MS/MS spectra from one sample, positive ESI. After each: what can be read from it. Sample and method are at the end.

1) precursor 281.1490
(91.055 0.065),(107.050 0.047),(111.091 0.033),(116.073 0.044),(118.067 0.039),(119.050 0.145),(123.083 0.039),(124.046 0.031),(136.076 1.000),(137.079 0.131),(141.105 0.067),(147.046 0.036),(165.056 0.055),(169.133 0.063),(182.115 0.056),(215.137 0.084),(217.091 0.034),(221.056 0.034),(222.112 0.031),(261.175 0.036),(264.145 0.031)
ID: C14H21N2O4+; most likely C14H20N2O4 as [M+H]+. No structure assigned. Class: Carboxylic acids and derivatives. Confidence 0.98. Retention time: 41 s.
Fragment ions: 215.137 = C10H19N2O3+ loss of C4H2O; 169.133 = C9H17N2O+; 165.056 = C9H9O3+; 136.076 = C8H10NO+; 119.050 = C8H7O+; 107.050 = C7H7O+; 91.055 = C7H7+

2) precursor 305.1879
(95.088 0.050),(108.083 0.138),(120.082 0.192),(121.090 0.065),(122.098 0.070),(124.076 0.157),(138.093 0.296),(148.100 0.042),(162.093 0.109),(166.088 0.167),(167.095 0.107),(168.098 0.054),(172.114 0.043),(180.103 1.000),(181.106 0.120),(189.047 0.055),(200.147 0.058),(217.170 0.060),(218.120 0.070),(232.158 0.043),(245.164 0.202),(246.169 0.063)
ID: The ion is C17H25N2O3+. Confidence 0.98. Retention time: 282 s.
Fragment ions: 245.164 = C15H21N2O+ loss of C2H4O2; 218.120 = C13H16NO2+ loss of C4H9NO; 217.170 = C14H21N2+ loss of C3H4O3; 180.103 = C10H14NO2+; 172.114 = C12H14N+; 166.088 = C9H12NO2+; 138.093 = C8H12NO+; 124.076 = C7H10NO+; 122.098 = C8H12N+; 120.082 = C8H10N+

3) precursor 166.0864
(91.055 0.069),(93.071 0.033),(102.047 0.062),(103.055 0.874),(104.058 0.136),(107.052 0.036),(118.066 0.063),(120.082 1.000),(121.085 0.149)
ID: Putatively Phenylalanine (C9H11NO2, [M+H]+): NC(Cc1ccccc1)C(=O)O. Class: Carboxylic acids and derivatives. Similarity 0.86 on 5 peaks. Retention time: 33 s.
Fragment ions: 120.082 = C8H10N+ phenylalanine immonium; 118.066 = C8H8N+ loss of CH4O2; 103.055 = C8H7+ loss of CH5NO2; 93.071 = C7H9+ (*Cc1ccccc1); 91.055 = C7H7+ benzyl/tropylium

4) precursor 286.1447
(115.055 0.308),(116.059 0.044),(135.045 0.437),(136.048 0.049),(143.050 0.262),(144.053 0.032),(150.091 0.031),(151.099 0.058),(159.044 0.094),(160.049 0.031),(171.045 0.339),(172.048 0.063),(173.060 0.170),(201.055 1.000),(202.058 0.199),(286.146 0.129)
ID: Level 3: C17H19NO3 | [M+H]+ | Piperine or isomer | C(C=CC(=O)N1CCCCC1)=Cc1ccc2c(c1)OCO2. Compound class: Alkaloids and derivatives. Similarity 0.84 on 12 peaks. Retention time: 457 s.
Fragment ions: 286.146 = C17H20NO3+ precursor; 201.055 = C12H9O3+ loss of C5H11N; 173.060 = C11H9O2+; 171.045 = C11H7O2+; 159.044 = C10H7O2+; 150.091 = C9H12NO+; 143.050 = C10H7O+; 135.045 = C8H7O2+; 115.055 = C9H7+

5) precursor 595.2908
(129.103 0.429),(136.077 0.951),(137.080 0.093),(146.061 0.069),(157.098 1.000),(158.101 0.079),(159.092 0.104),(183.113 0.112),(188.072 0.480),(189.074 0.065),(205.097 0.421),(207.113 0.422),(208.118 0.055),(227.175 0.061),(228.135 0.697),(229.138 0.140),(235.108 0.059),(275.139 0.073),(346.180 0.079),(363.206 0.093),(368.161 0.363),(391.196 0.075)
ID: C30H39N6O7+; most likely C30H38N6O7 as [M+H]+. No structure assigned. Class: Polypeptides. Confidence 0.98. Retention time: 259 s.
Fragment ions: 275.139 = C15H19N2O3+; 235.108 = C12H15N2O3+; 228.135 = C10H18N3O3+; 227.175 = C12H23N2O2+; 207.113 = C11H15N2O2+; 205.097 = C11H13N2O2+; 188.072 = C11H10NO2+; 183.113 = C9H15N2O2+; 159.092 = C10H11N2+; 157.098 = C7H13N2O2+; 146.061 = C9H8NO+; 136.077 = C8H10NO+; 129.103 = C6H13N2O+

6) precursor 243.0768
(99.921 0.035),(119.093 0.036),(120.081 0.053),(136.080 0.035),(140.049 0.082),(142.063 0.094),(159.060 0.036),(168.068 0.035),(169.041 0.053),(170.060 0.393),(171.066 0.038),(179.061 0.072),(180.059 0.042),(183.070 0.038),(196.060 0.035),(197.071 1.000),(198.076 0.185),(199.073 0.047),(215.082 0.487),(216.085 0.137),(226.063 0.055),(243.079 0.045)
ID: C13H11N2O3+; most likely C13H10N2O3 as [M+H]+. No structure assigned. Confidence 0.95. Retention time: 156 s.
Structure candidates for C13H10N2O3 [M+H]+, most likely first: Cc1nc(C(=O)O)cc2c1[nH]c1ccc(O)cc12 (in silico) (0.08); 5-(6-hydroxy-1H-indol-3-yl)-1H-pyrrole-2-carboxylic acid, O=C(O)c1ccc(-c2c[nH]c3cc(O)ccc23)[nH]1 (0.04); Cc1nc(C(=O)O)cc2c1[nH]c1cc(O)ccc12 (in silico) (0.03); 5-(4-hydroxy-1H-indol-3-yl)-1H-pyrrole-2-carboxylic acid, O=C(O)c1ccc(-c2c[nH]c3cccc(O)c23)[nH]1 (0.03); not listed (0.82)
Fragment ions: 243.079 = C13H11N2O3+ precursor; 215.082 = C12H11N2O2+ loss of CO; 197.071 = C12H9N2O+ loss of CH2O2; 179.061 = C12H7N2+ loss of CH2O2 + H2O; 170.060 = C11H8NO+ loss of C2H3NO2; 140.049 = C10H6N+

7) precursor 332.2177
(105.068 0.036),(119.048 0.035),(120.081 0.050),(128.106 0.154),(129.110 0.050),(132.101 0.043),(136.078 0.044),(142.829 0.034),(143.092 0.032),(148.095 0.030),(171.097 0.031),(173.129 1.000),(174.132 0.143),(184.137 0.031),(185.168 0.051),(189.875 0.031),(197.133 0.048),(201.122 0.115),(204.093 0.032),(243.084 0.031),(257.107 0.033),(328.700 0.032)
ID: C15H30N3O5+; most likely C15H29N3O5 as [M+H]+. No structure assigned. Confidence 0.91. Retention time: 203 s.
Fragment ions: 201.122 = C9H17N2O3+; 173.129 = C8H17N2O2+; 136.078 = C8H10NO+; 132.101 = C6H14NO2+; 128.106 = C7H14NO+; 120.081 = C8H10N+

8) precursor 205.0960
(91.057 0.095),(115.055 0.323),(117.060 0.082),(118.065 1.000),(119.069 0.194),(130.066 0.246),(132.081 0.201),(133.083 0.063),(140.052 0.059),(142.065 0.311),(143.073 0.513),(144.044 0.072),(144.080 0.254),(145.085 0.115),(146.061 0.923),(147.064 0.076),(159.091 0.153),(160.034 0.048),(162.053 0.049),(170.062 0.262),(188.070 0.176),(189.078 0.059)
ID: Formula C11H12N2O2, ion [M+H]+. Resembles Tryptophan (NC(Cc1c[nH]c2ccccc12)C(=O)O) but not peak for peak; possibly an isomer. Compound class: Organoheterocyclic compounds / Indoles and derivatives. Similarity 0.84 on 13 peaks. Retention time: 61 s.
Fragment ions: 188.070 = C11H10NO2+ loss of NH3; 170.062 = C11H8NO+ loss of H2O + NH3; 159.091 = C10H11N2+ loss of CH2O2; 146.061 = C9H8NO+ loss of C2H5NO; 144.080 = C10H10N+ loss of CH3NO2; 142.065 = C10H8N+ loss of CH5NO2; 132.081 = C9H10N+ loss of C2H3NO2; 130.066 = C9H8N+ loss of C2H5NO2; 118.065 = C8H8N+ loss of C3H5NO2; 115.055 = C9H7+ loss of C2H6N2O2

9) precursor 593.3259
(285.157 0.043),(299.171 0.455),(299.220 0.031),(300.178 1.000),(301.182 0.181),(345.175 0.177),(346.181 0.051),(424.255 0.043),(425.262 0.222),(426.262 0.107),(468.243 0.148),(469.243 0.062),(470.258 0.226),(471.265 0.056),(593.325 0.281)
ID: C33H45N4O6+; most likely C33H44N4O6 as [M+H]+. No structure assigned. Class: Tetrapyrroles and derivatives. Confidence 0.93. Retention time: 345 s.
Structure candidates for C33H44N4O6 [M+H]+, most likely first: Urobilinogen, CCC1=C(C)C(Cc2[nH]c(Cc3[nH]c(CC4NC(=O)C(C)=C4CC)c(C)c3CCC(=O)O)c(CCC(=O)O)c2C)NC1=O (0.49); CCC=C(C)C(Cc1[nH]c(C=C2N=C(CC3NC(=O)C(C)=C3CC)C(C)=C2CCC(=O)O)c(CCC(=O)O)c1C)NC=O (0.04); not listed (0.47)
Fragment ions: 470.258 = C27H36NO6+; 468.243 = C27H34NO6+; 299.171 = C13H23N4O4+

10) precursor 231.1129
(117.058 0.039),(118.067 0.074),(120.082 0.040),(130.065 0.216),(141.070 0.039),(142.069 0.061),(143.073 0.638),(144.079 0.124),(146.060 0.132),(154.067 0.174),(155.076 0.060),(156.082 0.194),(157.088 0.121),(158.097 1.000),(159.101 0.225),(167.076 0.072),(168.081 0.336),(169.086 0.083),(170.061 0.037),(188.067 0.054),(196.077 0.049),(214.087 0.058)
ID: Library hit: Tetrahydroharman-3-carboxylic acid; C13H14N2O2; [M+H]+; CC1NC(C(=O)O)Cc2c1[nH]c1ccccc21. Compound class: Alkaloids and derivatives > Harmala alkaloids. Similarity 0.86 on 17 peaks. Retention time: 163 s.
Fragment ions: 214.087 = C13H12NO2+ loss of NH3; 196.077 = C13H10NO+ loss of H2O + NH3; 168.081 = C12H10N+ loss of CH5NO2; 158.097 = C11H12N+ loss of C2H3NO2; 156.082 = C11H10N+ loss of C2H5NO2; 154.067 = C11H8N+ loss of C2H7NO2; 146.060 = C9H8NO+ loss of C4H7NO; 130.065 = C9H8N+ indolylmethyl (quinolinium)

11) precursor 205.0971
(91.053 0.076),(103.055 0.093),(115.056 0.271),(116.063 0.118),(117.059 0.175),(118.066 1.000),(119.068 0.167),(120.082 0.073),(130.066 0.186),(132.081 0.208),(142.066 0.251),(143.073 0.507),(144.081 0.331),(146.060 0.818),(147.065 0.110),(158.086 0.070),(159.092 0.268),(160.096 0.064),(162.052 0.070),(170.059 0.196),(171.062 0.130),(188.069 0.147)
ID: [M+H]+ of C11H12N2O2. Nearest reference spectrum Tryptophan, c12ccccc1[nH]cc2CC(N)C(=O)O; the fit is partial, so an isomer is as likely. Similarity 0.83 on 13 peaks. Retention time: 58 s.
Fragment ions: 188.069 = C11H10NO2+ loss of NH3; 170.059 = C11H8NO+ loss of H2O + NH3; 159.092 = C10H11N2+ loss of CH2O2; 146.060 = C9H8NO+ loss of C2H5NO; 144.081 = C10H10N+ loss of CH3NO2; 142.066 = C10H8N+ loss of CH5NO2; 132.081 = C9H10N+ loss of C2H3NO2; 130.066 = C9H8N+ loss of C2H5NO2; 118.066 = C8H8N+ loss of C3H5NO2; 115.056 = C9H7+ loss of C2H6N2O2; 91.053 = C7H7+

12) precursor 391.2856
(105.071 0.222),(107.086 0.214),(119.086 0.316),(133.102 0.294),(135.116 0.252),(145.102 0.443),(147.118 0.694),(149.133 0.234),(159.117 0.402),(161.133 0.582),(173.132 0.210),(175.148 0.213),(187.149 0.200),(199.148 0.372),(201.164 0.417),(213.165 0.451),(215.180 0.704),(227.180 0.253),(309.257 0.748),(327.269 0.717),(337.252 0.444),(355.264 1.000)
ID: Level 2: 12-Ketolithocholic acid | C24H38O4 | [M+H]+ | CC(CCC(=O)O)C1CCC2C3CCC4CC(O)CCC4(C)C3CC(=O)C12C. Retention time: 454 s.
Fragment ions: 355.264 = C24H35O2+ loss of 2 H2O; 337.252 = C24H33O+ loss of 3 H2O; 327.269 = C23H35O+ loss of CH2O2 + H2O; 309.257 = C23H33+ loss of CH6O4; 227.180 = C17H23+; 215.180 = C16H23+; 213.165 = C16H21+; 201.164 = C15H21+; 199.148 = C15H19+; 187.149 = C14H19+; 175.148 = C13H19+; 173.132 = C13H17+; 161.133 = C12H17+; 159.117 = C12H15+; 149.133 = C11H17+; 147.118 = C11H15+; 145.102 = C11H13+; 135.116 = C10H15+; 133.102 = C10H13+; 119.086 = C9H11+; 107.086 = C8H11+; 105.071 = C8H9+

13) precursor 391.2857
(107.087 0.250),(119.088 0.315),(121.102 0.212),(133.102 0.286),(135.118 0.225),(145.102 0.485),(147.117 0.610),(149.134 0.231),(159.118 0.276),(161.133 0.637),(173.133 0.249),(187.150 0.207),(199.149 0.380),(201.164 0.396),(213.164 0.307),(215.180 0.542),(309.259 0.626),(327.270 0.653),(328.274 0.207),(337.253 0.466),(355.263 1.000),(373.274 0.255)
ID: 12-Ketolithocholic acid, C24H38O4, [M+H]+, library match (level 2). SMILES CC(CCC(=O)O)C1CCC2C3CCC4CC(O)CCC4(C)C3CC(=O)C12C. Belongs to Lipids and lipid-like molecules / Steroids and steroid derivatives. Retention time: 452 s.
Fragment ions: 373.274 = C24H37O3+ loss of H2O; 355.263 = C24H35O2+ loss of 2 H2O; 337.253 = C24H33O+ loss of 3 H2O; 327.270 = C23H35O+ loss of CH2O2 + H2O; 309.259 = C23H33+ loss of CH6O4; 215.180 = C16H23+; 213.164 = C16H21+; 201.164 = C15H21+; 199.149 = C15H19+; 187.150 = C14H19+; 173.133 = C13H17+; 161.133 = C12H17+; 159.118 = C12H15+; 149.134 = C11H17+; 147.117 = C11H15+; 145.102 = C11H13+; 135.118 = C10H15+; 133.102 = C10H13+; 121.102 = C9H13+; 107.087 = C8H11+

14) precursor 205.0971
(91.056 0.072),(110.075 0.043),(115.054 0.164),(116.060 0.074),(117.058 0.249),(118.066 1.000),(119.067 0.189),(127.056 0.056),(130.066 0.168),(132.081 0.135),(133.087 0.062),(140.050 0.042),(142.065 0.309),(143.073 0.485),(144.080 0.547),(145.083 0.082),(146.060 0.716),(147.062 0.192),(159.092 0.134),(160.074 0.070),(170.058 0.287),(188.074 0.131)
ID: C11H12N2O2, [M+H]+: Tryptophan or an isomer (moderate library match). c1cccc2[nH]cc(CC(N)C(=O)O)c12. Class: Organoheterocyclic compounds / Indoles and derivatives. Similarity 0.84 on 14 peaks. Retention time: 63 s.
Fragment ions: 159.092 = C10H11N2+ loss of CH2O2; 146.060 = C9H8NO+ loss of C2H5NO; 144.080 = C10H10N+ loss of CH3NO2; 142.065 = C10H8N+ loss of CH5NO2; 132.081 = C9H10N+ loss of C2H3NO2; 130.066 = C9H8N+ loss of C2H5NO2; 127.056 = C10H7+ loss of CH6N2O2; 118.066 = C8H8N+ loss of C3H5NO2; 115.054 = C9H7+ loss of C2H6N2O2; 91.056 = C7H7+

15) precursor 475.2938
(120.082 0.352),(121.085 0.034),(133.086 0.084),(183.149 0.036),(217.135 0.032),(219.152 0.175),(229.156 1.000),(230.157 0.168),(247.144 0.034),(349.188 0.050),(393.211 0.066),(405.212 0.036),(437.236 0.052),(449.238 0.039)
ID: C25H39N4O5+; most likely C25H38N4O5 as [M+H]+. No structure assigned. Confidence 0.95. Retention time: 277 s.
Structure candidates for C25H38N4O5 [M+H]+, most likely first: CCC(C)C(NC(=O)C1CCCN1C(=O)C(Cc1ccccc1)NC(=O)C(N)C(C)C)C(=O)O (in silico) (0.12); CC(C)CC(NC(=O)C1CCCN1C(=O)C(Cc1ccccc1)NC(=O)C(N)C(C)C)C(=O)O (in silico) (0.05); not listed (0.83)
Fragment ions: 393.211 = C19H29N4O5+ loss of C6H10; 229.156 = C11H21N2O3+; 219.152 = C13H19N2O+; 120.082 = C8H10N+

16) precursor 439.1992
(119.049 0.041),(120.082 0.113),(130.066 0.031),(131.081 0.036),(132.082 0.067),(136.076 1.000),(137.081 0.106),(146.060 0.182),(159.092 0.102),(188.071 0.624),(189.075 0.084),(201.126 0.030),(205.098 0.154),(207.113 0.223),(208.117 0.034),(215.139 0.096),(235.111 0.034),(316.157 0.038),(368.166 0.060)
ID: C23H27N4O5+; most likely C23H26N4O5 as [M+H]+. No structure assigned. Class: Polypeptides. Confidence 0.97. Retention time: 232 s.
Structure candidates for C23H26N4O5 [M+H]+, most likely first: CC(N)C(=O)NC(Cc1ccc(O)cc1)C(=O)NC(Cc1c[nH]c2ccccc12)C(=O)O (0.44); not listed (0.56)
Fragment ions: 215.139 = C10H19N2O3+; 207.113 = C11H15N2O2+; 205.098 = C11H13N2O2+; 188.071 = C11H10NO2+; 159.092 = C10H11N2+; 146.060 = C9H8NO+; 136.076 = C8H10NO+; 132.082 = C9H10N+; 120.082 = C8H10N+; 119.049 = C8H7O+

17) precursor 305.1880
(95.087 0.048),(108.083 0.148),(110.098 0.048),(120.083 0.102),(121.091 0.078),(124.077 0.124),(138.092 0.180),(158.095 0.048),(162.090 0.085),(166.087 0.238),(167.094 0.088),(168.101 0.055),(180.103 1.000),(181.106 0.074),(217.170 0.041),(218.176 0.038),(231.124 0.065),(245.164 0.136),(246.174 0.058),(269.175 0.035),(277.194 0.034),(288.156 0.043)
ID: The ion is C17H25N2O3+. Confidence 0.98. Retention time: 283 s.
Fragment ions: 245.164 = C15H21N2O+ loss of C2H4O2; 217.170 = C14H21N2+ loss of C3H4O3; 180.103 = C10H14NO2+; 168.101 = C9H14NO2+; 166.087 = C9H12NO2+; 162.090 = C10H12NO+; 158.095 = C11H12N+; 138.092 = C8H12NO+; 124.077 = C7H10NO+; 120.083 = C8H10N+; 110.098 = C7H12N+; 108.083 = C7H10N+; 95.087 = C7H11+

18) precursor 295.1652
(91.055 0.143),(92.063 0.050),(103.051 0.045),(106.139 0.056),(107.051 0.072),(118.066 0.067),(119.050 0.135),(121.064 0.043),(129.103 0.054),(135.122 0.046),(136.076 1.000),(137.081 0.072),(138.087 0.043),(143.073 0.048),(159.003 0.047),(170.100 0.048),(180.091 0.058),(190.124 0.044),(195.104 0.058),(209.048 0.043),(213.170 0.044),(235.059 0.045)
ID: C15H23N2O4+; most likely C15H22N2O4 as [M+H]+. No structure assigned. Class: Carboxylic acids and derivatives. Confidence 0.93. Retention time: 130 s.
Fragment ions: 190.124 = C12H16NO+; 136.076 = C8H10NO+; 129.103 = C6H13N2O+; 121.064 = C8H9O+; 119.050 = C8H7O+; 118.066 = C8H8N+; 103.051 = C3H7N2O2+; 91.055 = C7H7+

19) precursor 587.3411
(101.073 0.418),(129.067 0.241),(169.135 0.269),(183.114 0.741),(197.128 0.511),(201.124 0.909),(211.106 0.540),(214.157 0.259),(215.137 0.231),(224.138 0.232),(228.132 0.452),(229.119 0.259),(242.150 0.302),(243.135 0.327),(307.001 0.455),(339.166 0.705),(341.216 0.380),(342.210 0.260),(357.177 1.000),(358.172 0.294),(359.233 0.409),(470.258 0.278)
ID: C26H47N6O9+; most likely C26H46N6O9 as [M+H]+. No structure assigned. Class: Carboxylic acids and derivatives. Confidence 0.96. Retention time: 225 s.
Fragment ions: 470.258 = C21H36N5O7+; 358.172 = C14H24N5O6+; 242.150 = C11H20N3O3+; 201.124 = C9H17N2O3+; 197.128 = C10H17N2O2+; 183.114 = C9H15N2O2+; 169.135 = C9H17N2O+; 129.067 = C5H9N2O2+; 101.073 = C4H9N2O+

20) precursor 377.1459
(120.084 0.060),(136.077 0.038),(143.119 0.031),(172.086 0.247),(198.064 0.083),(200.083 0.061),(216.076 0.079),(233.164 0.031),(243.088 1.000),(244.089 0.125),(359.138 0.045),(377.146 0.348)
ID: Best structure, with high confidence: Riboflavin, Cc1cc2nc3c(=O)[nH]c(=O)nc-3n(CC(O)C(O)C(O)CO)c2cc1C (C17H20N4O6, [M+H]+). Class: Pteridines and derivatives. Confidence 0.91. Retention time: 195 s.
Structure candidates for C17H20N4O6 [M+H]+, most likely first: Riboflavin, Cc1cc2nc3c(=O)[nH]c(=O)nc-3n(CC(O)C(O)C(O)CO)c2cc1C (0.91); not listed (0.09)
Fragment ions: 377.146 = C17H21N4O6+ precursor; 359.138 = C17H19N4O5+ loss of H2O; 216.076 = C11H10N3O2+; 200.083 = C11H10N3O+; 172.086 = C10H10N3+

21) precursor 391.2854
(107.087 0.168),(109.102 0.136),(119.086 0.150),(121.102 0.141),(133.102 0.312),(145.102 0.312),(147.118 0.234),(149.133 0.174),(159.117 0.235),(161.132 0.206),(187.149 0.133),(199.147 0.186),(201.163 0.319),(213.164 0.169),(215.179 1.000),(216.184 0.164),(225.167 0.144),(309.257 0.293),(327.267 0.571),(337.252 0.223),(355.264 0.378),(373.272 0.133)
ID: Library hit: 12-Ketolithocholic acid; C24H38O4; [M+H]+; CC(CCC(=O)O)C1CCC2C3CCC4CC(O)CCC4(C)C3CC(=O)C12C. Belongs to Lipids and lipid-like molecules > Steroids and steroid derivatives. Retention time: 446 s.
Fragment ions: 373.272 = C24H37O3+ loss of H2O; 355.264 = C24H35O2+ loss of 2 H2O; 337.252 = C24H33O+ loss of 3 H2O; 327.267 = C23H35O+ loss of CH2O2 + H2O; 309.257 = C23H33+ loss of CH6O4; 215.179 = C16H23+; 213.164 = C16H21+; 201.163 = C15H21+; 199.147 = C15H19+; 187.149 = C14H19+; 161.132 = C12H17+; 159.117 = C12H15+; 149.133 = C11H17+; 147.118 = C11H15+; 145.102 = C11H13+; 133.102 = C10H13+; 121.102 = C9H13+; 119.086 = C9H11+; 109.102 = C8H13+; 107.087 = C8H11+

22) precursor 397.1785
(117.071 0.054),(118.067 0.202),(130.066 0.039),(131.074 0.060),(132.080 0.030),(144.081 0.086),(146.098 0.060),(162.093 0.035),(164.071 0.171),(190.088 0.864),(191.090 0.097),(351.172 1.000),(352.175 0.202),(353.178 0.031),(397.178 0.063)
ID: C22H24N2O5, seen as [M+H]+. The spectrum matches Benazeprilat, O=C(O)CN1C(=O)C(NC(CCc2ccccc2)C(=O)O)CCc2ccccc21 (MSI level 2). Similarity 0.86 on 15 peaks. Retention time: 262 s.
Fragment ions: 397.178 = C22H25N2O5+ precursor; 351.172 = C21H23N2O3+ loss of CH2O2; 190.088 = C11H12NO2+; 164.071 = C9H10NO2+; 162.093 = C10H12NO+; 146.098 = C10H12N+; 144.081 = C10H10N+; 130.066 = C9H8N+; 118.067 = C8H8N+; 117.071 = C9H9+

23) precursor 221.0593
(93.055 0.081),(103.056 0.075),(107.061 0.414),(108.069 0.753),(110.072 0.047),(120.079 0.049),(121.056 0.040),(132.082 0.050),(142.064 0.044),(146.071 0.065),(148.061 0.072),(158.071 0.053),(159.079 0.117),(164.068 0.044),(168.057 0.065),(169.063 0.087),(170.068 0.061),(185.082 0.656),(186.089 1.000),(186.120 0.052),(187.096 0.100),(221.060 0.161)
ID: C10H10ClN4+; most likely C10H9ClN4 as [M+H]+. No structure assigned. Confidence 0.91. Retention time: 42 s.
Structure candidates for C10H9ClN4 [M+H]+, most likely first: 4-N-(6-chloropyridazin-3-yl)benzene-1,4-diamine, Nc1ccc(Nc2ccc(Cl)nn2)cc1 (0.28); 4-N-(5-chloropyrimidin-2-yl)benzene-1,4-diamine, Nc1ccc(Nc2ncc(Cl)cn2)cc1 (0.04); Nc1ccc(Nc2nccc(Cl)n2)cc1 (in silico) (0.03); not listed (0.65)
Fragment ions: 221.060 = C10H10ClN4+ precursor; 185.082 = C10H9N4+ loss of HCl; 158.071 = C9H8N3+ loss of CH2ClN; 146.071 = C8H8N3+ loss of C2H2ClN; 132.082 = C9H10N+ loss of CClN3; 120.079 = C8H10N+; 107.061 = C6H7N2+; 103.056 = C8H7+

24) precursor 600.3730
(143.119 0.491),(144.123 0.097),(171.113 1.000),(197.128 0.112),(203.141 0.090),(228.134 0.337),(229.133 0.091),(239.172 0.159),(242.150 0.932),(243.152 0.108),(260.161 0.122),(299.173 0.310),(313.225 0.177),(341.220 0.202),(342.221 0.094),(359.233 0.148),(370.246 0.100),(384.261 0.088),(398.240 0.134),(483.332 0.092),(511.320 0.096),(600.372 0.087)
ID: C27H50N7O8+; most likely C27H49N7O8 as [M+H]+. No structure assigned. Confidence 0.90. Retention time: 248 s.
Fragment ions: 600.372 = C27H50N7O8+ precursor; 511.320 = C24H43N6O6+ loss of C3H7NO2; 483.332 = C23H43N6O5+; 242.150 = C11H20N3O3+; 239.172 = C8H23N4O4+; 229.133 = C14H17N2O+; 228.134 = C10H18N3O3+; 197.128 = C10H17N2O2+; 171.113 = C8H15N2O2+; 143.119 = C7H15N2O+

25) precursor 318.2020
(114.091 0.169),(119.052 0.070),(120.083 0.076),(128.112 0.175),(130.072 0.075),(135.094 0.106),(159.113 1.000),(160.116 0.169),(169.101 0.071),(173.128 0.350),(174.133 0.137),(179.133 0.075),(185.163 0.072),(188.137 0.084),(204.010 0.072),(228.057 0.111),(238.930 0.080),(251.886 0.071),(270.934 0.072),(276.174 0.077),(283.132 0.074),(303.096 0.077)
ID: The ion is C14H28N3O5+. Confidence 0.90. Retention time: 134 s.
Fragment ions: 185.163 = C10H21N2O+; 173.128 = C8H17N2O2+; 169.101 = C13H13+; 159.113 = C7H15N2O2+; 114.091 = C6H12NO+

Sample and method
Species: Homo sapiens
Mass spectrometer: maXis
Study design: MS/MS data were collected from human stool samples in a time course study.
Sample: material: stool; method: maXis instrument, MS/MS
Title: Human Stool Study from Human Stool
